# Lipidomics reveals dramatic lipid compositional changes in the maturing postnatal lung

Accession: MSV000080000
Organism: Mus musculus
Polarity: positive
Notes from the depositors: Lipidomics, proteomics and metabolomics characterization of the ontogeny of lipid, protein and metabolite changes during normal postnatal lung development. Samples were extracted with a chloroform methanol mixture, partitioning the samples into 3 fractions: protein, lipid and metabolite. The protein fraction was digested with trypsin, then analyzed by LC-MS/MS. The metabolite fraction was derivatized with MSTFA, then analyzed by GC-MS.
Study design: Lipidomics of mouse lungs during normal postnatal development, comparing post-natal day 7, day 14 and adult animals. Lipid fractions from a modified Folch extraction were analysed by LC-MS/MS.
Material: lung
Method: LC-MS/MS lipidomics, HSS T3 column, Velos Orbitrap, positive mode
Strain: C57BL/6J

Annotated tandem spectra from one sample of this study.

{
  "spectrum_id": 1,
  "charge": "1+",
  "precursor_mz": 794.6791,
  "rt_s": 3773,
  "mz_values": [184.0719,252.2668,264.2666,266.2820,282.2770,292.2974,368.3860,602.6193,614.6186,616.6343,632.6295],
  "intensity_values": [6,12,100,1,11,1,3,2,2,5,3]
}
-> C48H92NO7+; most likely C48H93NO8 as [M+H-H2O]+. No structure assigned. Likely class: Sphingolipids. (p = 0.98).
Fragment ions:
- 616.6343 C42H82NO+
- 282.2770 C18H36NO+
- 264.2666 C18H34N+
- 252.2668 C17H34N+

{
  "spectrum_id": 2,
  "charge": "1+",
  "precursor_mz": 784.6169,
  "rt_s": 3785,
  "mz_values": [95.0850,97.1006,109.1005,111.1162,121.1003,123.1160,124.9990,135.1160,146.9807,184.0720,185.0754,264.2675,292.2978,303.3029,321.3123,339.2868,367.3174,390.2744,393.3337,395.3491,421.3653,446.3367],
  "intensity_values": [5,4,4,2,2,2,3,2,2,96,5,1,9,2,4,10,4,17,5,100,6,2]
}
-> C45H87NO7P+; most likely C45H86NO7P as [M+H]+. No structure assigned. Likely class: Glycerophospholipids. (p = 0.95).
Fragment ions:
- 421.3653 C27H49O3+
- 395.3491 C25H47O3+
- 393.3337 C25H45O3+
- 390.2744 C20H41NO4P+
- 339.2868 C21H39O3+
- 321.3123 C22H41O+
- 292.2978 C20H38N+
- 184.0720 C5H15NO4P+
- 109.1005 C8H13+
- 95.0850 C7H11+

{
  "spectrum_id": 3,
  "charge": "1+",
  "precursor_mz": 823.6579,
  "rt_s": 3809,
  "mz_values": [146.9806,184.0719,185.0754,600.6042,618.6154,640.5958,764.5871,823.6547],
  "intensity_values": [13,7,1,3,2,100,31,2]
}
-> C46H93N2NaO6P+; most likely C46H93N2O6P as [M+Na]+. No structure assigned. Likely class: Sphingolipids. (p = 0.92).
Fragment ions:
- 823.6547 C46H93N2NaO6P+ (precursor)
- 764.5871 C43H84NNaO6P+ (loss of C3H9N)
- 146.9806 C2H5NaO4P+

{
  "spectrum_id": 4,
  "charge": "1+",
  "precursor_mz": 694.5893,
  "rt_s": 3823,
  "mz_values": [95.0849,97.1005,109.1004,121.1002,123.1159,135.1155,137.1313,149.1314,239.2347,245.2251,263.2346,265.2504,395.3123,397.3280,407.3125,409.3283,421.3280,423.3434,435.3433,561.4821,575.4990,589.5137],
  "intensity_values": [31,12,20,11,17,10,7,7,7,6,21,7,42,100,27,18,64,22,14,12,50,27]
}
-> Lipid: TG 39:2 (C42H76O6, [M+NH4]+).
Fragment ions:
- 589.5137 C38H69O4+
- 575.4990 C37H67O4+
- 561.4821 C36H65O4+
- 435.3433 C27H47O4+
- 423.3434 C26H47O4+
- 421.3280 C26H45O4+
- 409.3283 C25H45O4+
- 407.3125 C25H43O4+
- 397.3280 C24H45O4+
- 395.3123 C24H43O4+
- 265.2504 C18H33O+
- 263.2346 C18H31O+
- 245.2251 C18H29+
- 239.2347 C16H31O+
- 149.1314 C11H17+
- 137.1313 C10H17+
- 135.1155 C10H15+
- 123.1159 C9H15+
- 121.1002 C9H13+
- 109.1004 C8H13+
- 97.1005 C7H13+
- 95.0849 C7H11+

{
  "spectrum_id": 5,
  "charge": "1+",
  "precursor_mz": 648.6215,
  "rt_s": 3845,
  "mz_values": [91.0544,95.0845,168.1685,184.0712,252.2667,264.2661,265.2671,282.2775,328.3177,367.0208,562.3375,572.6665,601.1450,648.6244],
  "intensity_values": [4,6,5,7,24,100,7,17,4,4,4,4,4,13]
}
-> ceramide; Cer 18:1;O2/24:1; C42H81NO3; [M+H]+. Double-bond positions are not determined.
Fragment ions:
- 648.6244 C42H82NO3+ (precursor)
- 328.3177 C20H42NO2+
- 282.2775 C18H36NO+
- 264.2661 C18H34N+
- 252.2667 C17H34N+
- 95.0845 C7H11+
- 91.0544 C7H7+

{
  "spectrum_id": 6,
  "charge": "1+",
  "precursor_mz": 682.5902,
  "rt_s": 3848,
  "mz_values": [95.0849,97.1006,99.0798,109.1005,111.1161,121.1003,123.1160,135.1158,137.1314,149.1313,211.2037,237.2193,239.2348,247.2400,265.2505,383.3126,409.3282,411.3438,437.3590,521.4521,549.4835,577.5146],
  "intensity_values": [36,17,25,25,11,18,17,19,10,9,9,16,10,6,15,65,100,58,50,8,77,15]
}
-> Level 3: TG 38:1 | C41H76O6 | [M+NH4]+.
Fragment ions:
- 577.5146 C37H69O4+
- 549.4835 C35H65O4+
- 521.4521 C33H61O4+
- 437.3590 C27H49O4+
- 411.3438 C25H47O4+
- 409.3282 C25H45O4+
- 383.3126 C23H43O4+
- 265.2505 C18H33O+
- 247.2400 C18H31+
- 239.2348 C16H31O+
- 237.2193 C16H29O+
- 211.2037 C14H27O+
- 149.1313 C11H17+
- 137.1314 C10H17+
- 135.1158 C10H15+
- 123.1160 C9H15+
- 121.1003 C9H13+
- 111.1161 C8H15+
- 109.1005 C8H13+
- 99.0798 C6H11O+
- 97.1006 C7H13+
- 95.0849 C7H11+

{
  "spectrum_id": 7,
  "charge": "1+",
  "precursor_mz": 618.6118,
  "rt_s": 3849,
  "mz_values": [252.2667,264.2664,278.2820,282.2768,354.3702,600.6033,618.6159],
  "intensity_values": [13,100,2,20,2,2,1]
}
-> ceramide; Cer 18:1;O2/23:0; C41H81NO3; [M+H-H2O]+.
Fragment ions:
- 618.6159 C41H80NO2+ (precursor)
- 282.2768 C18H36NO+
- 264.2664 C18H34N+
- 252.2667 C17H34N+

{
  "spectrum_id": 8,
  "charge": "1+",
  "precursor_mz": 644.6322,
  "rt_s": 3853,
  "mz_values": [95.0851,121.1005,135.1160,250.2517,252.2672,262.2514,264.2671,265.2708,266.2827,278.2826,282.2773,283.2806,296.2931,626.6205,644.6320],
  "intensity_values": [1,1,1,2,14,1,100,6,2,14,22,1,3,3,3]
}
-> C43H82NO2+; most likely C43H83NO3 as [M+H-H2O]+. No structure assigned. Likely class: Sphingolipids. (p = 0.99).
Fragment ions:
- 644.6320 C43H82NO2+ (precursor)
- 282.2773 C18H36NO+
- 278.2826 C19H36N+
- 264.2671 C18H34N+
- 252.2672 C17H34N+

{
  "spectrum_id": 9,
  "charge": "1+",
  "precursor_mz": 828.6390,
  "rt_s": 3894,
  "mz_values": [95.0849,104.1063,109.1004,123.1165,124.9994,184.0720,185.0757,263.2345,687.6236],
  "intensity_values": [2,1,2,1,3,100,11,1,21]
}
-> Ion formula C47H91NO8P+; adduct and structure open. Likely class: Glycerophospholipids. (p = 0.98).
Fragment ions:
- 687.6236 C45H83O4+
- 184.0720 C5H15NO4P+

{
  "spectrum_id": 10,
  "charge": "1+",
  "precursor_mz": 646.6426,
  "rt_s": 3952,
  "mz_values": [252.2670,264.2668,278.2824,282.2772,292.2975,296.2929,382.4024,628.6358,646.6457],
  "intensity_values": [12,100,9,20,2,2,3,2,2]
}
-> ceramide; Cer 18:1;O2/25:0; C43H85NO3; [M+H-H2O]+. Double-bond positions are not determined.
Fragment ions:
- 646.6457 C43H84NO2+ (precursor)
- 282.2772 C18H36NO+
- 278.2824 C19H36N+
- 264.2668 C18H34N+
- 252.2670 C17H34N+

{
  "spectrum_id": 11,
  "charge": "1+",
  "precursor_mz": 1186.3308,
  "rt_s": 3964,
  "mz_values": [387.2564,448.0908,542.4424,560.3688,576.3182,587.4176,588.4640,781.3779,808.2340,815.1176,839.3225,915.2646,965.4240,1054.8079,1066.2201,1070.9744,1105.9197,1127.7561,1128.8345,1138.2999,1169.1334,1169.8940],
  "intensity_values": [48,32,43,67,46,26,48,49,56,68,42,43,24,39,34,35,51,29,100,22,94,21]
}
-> Unknown.

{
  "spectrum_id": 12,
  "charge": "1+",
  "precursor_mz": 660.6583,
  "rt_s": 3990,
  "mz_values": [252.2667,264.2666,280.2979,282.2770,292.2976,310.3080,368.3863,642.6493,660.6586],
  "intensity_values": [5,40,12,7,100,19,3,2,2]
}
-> [M+H-H2O]+ of Cer 44:1;O2, C44H87NO3 (rule-based lipid annotation).
Fragment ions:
- 660.6586 C44H86NO2+ (precursor)
- 310.3080 C20H40NO+
- 292.2976 C20H38N+
- 282.2770 C18H36NO+
- 280.2979 C19H38N+
- 264.2666 C18H34N+
- 252.2667 C17H34N+

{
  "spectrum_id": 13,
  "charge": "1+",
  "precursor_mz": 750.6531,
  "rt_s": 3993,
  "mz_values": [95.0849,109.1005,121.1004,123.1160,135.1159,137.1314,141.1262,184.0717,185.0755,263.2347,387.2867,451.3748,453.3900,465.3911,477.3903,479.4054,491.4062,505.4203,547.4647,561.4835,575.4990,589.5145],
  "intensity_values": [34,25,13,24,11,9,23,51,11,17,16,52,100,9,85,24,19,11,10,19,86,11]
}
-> triacylglycerol; TG 43:2; C46H84O6; [M+NH4]+.
Fragment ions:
- 589.5145 C38H69O4+
- 575.4990 C37H67O4+
- 561.4835 C36H65O4+
- 505.4203 C32H57O4+
- 491.4062 C31H55O4+
- 479.4054 C30H55O4+
- 477.3903 C30H53O4+
- 465.3911 C29H53O4+
- 453.3900 C28H53O4+
- 451.3748 C28H51O4+
- 387.2867 C25H39O3+
- 263.2347 C18H31O+
- 141.1262 C9H17O+
- 137.1314 C10H17+
- 135.1159 C10H15+
- 123.1160 C9H15+
- 121.1004 C9H13+
- 109.1005 C8H13+
- 95.0849 C7H11+

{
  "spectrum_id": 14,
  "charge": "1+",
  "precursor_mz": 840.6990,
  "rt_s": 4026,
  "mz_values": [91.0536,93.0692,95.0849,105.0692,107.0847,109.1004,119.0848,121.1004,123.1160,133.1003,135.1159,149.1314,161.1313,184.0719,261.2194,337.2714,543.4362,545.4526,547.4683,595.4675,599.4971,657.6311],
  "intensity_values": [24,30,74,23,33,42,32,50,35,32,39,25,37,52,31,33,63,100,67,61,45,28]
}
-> [M+NH4]+ of TG 50:6, C53H90O6 (rule-based lipid annotation). Sum composition; the individual chains are not resolved.
Fragment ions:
- 657.6311 C48H81+
- 599.4971 C39H67O4+
- 595.4675 C39H63O4+
- 547.4683 C35H63O4+
- 545.4526 C35H61O4+
- 543.4362 C35H59O4+
- 337.2714 C21H37O3+
- 261.2194 C18H29O+
- 161.1313 C12H17+
- 149.1314 C11H17+
- 135.1159 C10H15+
- 133.1003 C10H13+
- 123.1160 C9H15+
- 121.1004 C9H13+
- 119.0848 C9H11+
- 109.1004 C8H13+
- 107.0847 C8H11+
- 105.0692 C8H9+
- 95.0849 C7H11+
- 93.0692 C7H9+
- 91.0536 C7H7+

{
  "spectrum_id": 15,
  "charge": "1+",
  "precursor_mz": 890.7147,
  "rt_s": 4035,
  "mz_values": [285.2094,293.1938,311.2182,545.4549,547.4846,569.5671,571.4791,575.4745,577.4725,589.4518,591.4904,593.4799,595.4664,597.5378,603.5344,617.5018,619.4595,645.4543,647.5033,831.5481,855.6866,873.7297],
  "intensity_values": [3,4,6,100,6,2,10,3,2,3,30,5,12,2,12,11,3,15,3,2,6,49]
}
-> Ion formula C57H96NO6+; adduct and structure open. Likely class: Glycerolipids. (p = 0.94).
Fragment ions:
- 603.5344 C42H69NO+•
- 595.4664 C39H63O4+
- 547.4846 C39H63O+
- 293.1938 C14H29O6+

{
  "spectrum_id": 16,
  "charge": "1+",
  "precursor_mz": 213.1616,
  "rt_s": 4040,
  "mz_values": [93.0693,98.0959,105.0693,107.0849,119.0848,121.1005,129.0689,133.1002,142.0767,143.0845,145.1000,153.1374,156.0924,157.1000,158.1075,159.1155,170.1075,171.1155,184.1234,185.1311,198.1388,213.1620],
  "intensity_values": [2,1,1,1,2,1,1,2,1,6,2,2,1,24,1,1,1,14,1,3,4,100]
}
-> Ion formula C16H21+; adduct and structure open. (p = 1.00).
Fragment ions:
- 213.1620 C16H21+ (precursor)
- 198.1388 C15H18+•
- 185.1311 C14H17+ (loss of C2H4)
- 171.1155 C13H15+ (loss of C3H6)
- 157.1000 C12H13+ (loss of C4H8)
- 145.1000 C11H13+ (loss of C5H8)
- 143.0845 C11H11+ (loss of C5H10)
- 133.1002 C10H13+ (loss of C6H8)
- 121.1005 C9H13+ (loss of C7H8)
- 119.0848 C9H11+ (loss of C7H10)
- 107.0849 C8H11+
- 105.0693 C8H9+
- 93.0693 C7H9+

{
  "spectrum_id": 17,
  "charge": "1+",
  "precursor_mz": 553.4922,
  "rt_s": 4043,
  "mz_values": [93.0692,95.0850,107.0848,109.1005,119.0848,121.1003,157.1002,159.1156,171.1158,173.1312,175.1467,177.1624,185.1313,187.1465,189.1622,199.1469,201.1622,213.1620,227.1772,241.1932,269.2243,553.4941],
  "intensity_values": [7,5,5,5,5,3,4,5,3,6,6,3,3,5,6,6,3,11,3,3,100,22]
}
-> Ion formula C38H65O2+; adduct and structure open. (p = 0.94).
Fragment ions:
- 553.4941 C38H65O2+ (precursor)
- 269.2243 C20H29+
- 213.1620 C16H21+
- 199.1469 C15H19+
- 189.1622 C14H21+
- 187.1465 C14H19+
- 175.1467 C13H19+
- 173.1312 C13H17+
- 159.1156 C12H15+
- 119.0848 C9H11+
- 109.1005 C8H13+
- 107.0848 C8H11+
- 95.0850 C7H11+
- 93.0692 C7H9+

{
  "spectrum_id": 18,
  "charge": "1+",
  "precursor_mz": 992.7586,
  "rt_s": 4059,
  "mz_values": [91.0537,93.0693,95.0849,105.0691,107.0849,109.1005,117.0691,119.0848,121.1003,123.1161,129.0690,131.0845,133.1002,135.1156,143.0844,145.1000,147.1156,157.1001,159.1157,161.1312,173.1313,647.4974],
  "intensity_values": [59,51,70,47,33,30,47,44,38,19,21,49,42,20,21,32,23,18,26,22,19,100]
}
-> Lipid: TG 62:14 (C65H98O6, [M+NH4]+).
Fragment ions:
- 647.4974 C43H67O4+
- 173.1313 C13H17+
- 161.1312 C12H17+
- 159.1157 C12H15+
- 157.1001 C12H13+
- 147.1156 C11H15+
- 145.1000 C11H13+
- 143.0844 C11H11+
- 135.1156 C10H15+
- 133.1002 C10H13+
- 131.0845 C10H11+
- 129.0690 C10H9+
- 123.1161 C9H15+
- 121.1003 C9H13+
- 119.0848 C9H11+
- 117.0691 C9H9+
- 109.1005 C8H13+
- 107.0849 C8H11+
- 105.0691 C8H9+
- 95.0849 C7H11+
- 93.0693 C7H9+
- 91.0537 C7H7+

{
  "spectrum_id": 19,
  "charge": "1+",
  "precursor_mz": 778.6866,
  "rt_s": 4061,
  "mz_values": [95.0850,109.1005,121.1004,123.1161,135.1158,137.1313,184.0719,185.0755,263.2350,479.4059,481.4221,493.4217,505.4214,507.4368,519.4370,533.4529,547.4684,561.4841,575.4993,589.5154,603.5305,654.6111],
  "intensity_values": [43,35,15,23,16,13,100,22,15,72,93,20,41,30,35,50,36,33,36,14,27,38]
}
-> triacylglycerol; TG 45:2; C48H88O6; [M+NH4]+.
Fragment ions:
- 603.5305 C39H71O4+
- 589.5154 C38H69O4+
- 575.4993 C37H67O4+
- 561.4841 C36H65O4+
- 547.4684 C35H63O4+
- 533.4529 C34H61O4+
- 519.4370 C33H59O4+
- 507.4368 C32H59O4+
- 505.4214 C32H57O4+
- 493.4217 C31H57O4+
- 481.4221 C30H57O4+
- 479.4059 C30H55O4+
- 263.2350 C18H31O+
- 137.1313 C10H17+
- 135.1158 C10H15+
- 123.1161 C9H15+
- 121.1004 C9H13+
- 109.1005 C8H13+
- 95.0850 C7H11+

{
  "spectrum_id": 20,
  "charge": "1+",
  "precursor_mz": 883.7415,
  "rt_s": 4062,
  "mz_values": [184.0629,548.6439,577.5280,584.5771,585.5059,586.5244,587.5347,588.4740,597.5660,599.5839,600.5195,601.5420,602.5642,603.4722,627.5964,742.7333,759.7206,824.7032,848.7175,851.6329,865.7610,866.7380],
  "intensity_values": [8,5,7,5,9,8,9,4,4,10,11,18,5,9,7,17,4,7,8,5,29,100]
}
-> Ion formula C55H99N2O6+; adduct and structure open. Another ion of the same compound would help confirm this. (p = 0.97).
Fragment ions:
- 866.7380 C55H98N2O5+•
- 602.5642 C43H72N+
- 600.5195 C38H68N2O3+•
- 599.5839 C40H75N2O+
- 587.5347 C39H71O3+
- 585.5059 C35H69O6+

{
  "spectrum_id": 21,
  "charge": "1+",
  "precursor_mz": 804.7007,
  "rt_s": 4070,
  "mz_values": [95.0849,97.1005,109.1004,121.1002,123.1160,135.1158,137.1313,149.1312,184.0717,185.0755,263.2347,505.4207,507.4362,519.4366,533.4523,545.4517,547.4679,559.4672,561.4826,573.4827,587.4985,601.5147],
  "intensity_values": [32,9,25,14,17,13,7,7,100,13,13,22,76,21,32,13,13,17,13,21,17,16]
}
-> Level 3: TG 47:3 | C50H90O6 | [M+NH4]+.
Fragment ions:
- 601.5147 C39H69O4+
- 587.4985 C38H67O4+
- 573.4827 C37H65O4+
- 561.4826 C36H65O4+
- 559.4672 C36H63O4+
- 547.4679 C35H63O4+
- 545.4517 C35H61O4+
- 533.4523 C34H61O4+
- 519.4366 C33H59O4+
- 507.4362 C32H59O4+
- 505.4207 C32H57O4+
- 263.2347 C18H31O+
- 149.1312 C11H17+
- 137.1313 C10H17+
- 135.1158 C10H15+
- 123.1160 C9H15+
- 121.1002 C9H13+
- 109.1004 C8H13+
- 97.1005 C7H13+
- 95.0849 C7H11+

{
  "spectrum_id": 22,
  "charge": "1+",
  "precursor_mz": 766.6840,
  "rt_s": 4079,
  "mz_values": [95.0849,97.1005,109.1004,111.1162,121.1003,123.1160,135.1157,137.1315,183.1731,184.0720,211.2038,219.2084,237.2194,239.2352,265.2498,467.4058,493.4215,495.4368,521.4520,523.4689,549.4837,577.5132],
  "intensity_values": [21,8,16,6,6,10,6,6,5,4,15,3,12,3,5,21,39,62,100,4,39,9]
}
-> Lipid: TG 44:1 (C47H88O6, [M+NH4]+).
Fragment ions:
- 577.5132 C37H69O4+
- 549.4837 C35H65O4+
- 521.4520 C33H61O4+
- 495.4368 C31H59O4+
- 493.4215 C31H57O4+
- 467.4058 C29H55O4+
- 265.2498 C18H33O+
- 237.2194 C16H29O+
- 211.2038 C14H27O+
- 183.1731 C12H23O+
- 137.1315 C10H17+
- 135.1157 C10H15+
- 123.1160 C9H15+
- 121.1003 C9H13+
- 111.1162 C8H15+
- 109.1004 C8H13+
- 97.1005 C7H13+
- 95.0849 C7H11+

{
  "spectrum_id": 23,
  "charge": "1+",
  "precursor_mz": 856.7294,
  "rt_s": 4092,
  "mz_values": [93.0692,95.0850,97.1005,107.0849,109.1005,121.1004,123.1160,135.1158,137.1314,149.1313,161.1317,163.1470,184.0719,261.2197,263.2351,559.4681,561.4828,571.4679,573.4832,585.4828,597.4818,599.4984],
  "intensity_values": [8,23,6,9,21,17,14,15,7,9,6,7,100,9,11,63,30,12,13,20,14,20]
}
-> [M+NH4]+ of TG 51:5, C54H94O6 (rule-based lipid annotation).
Fragment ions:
- 599.4984 C39H67O4+
- 597.4818 C39H65O4+
- 585.4828 C38H65O4+
- 573.4832 C37H65O4+
- 571.4679 C37H63O4+
- 561.4828 C36H65O4+
- 559.4681 C36H63O4+
- 263.2351 C18H31O+
- 261.2197 C18H29O+
- 163.1470 C12H19+
- 161.1317 C12H17+
- 149.1313 C11H17+
- 137.1314 C10H17+
- 135.1158 C10H15+
- 123.1160 C9H15+
- 121.1004 C9H13+
- 109.1005 C8H13+
- 107.0849 C8H11+
- 97.1005 C7H13+
- 95.0850 C7H11+
- 93.0692 C7H9+

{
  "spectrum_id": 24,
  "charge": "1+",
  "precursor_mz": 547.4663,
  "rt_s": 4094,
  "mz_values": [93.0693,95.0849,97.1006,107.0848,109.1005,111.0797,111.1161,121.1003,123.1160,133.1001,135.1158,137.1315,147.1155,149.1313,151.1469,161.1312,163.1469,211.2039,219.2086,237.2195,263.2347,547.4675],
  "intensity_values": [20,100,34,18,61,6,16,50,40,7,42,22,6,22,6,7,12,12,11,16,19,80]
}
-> Ion formula C35H63O4+; adduct and structure open. Likely class: Glycerolipids. (p = 0.97).
Fragment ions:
- 547.4675 C35H63O4+ (precursor)
- 263.2347 C18H31O+
- 237.2195 C16H29O+
- 219.2086 C16H27+
- 211.2039 C14H27O+
- 163.1469 C12H19+
- 161.1312 C12H17+
- 151.1469 C11H19+
- 149.1313 C11H17+
- 147.1155 C11H15+
- 137.1315 C10H17+
- 135.1158 C10H15+
- 133.1001 C10H13+
- 123.1160 C9H15+
- 121.1003 C9H13+
- 111.1161 C8H15+
- 111.0797 C7H11O+
- 109.1005 C8H13+
- 107.0848 C8H11+
- 97.1006 C7H13+
- 95.0849 C7H11+
- 93.0693 C7H9+

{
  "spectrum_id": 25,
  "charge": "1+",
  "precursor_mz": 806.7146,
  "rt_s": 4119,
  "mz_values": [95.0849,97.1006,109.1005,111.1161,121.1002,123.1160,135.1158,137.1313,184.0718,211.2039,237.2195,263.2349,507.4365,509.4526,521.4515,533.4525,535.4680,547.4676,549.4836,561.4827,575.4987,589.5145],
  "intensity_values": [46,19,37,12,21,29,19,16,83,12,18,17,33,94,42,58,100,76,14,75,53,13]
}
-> Level 3: TG 47:2 | C50H92O6 | [M+NH4]+. Sum composition; the individual chains are not resolved.
Fragment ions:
- 589.5145 C38H69O4+
- 575.4987 C37H67O4+
- 561.4827 C36H65O4+
- 549.4836 C35H65O4+
- 547.4676 C35H63O4+
- 535.4680 C34H63O4+
- 533.4525 C34H61O4+
- 521.4515 C33H61O4+
- 509.4526 C32H61O4+
- 507.4365 C32H59O4+
- 263.2349 C18H31O+
- 237.2195 C16H29O+
- 211.2039 C14H27O+
- 137.1313 C10H17+
- 135.1158 C10H15+
- 123.1160 C9H15+
- 121.1002 C9H13+
- 111.1161 C8H15+
- 109.1005 C8H13+
- 97.1006 C7H13+
- 95.0849 C7H11+
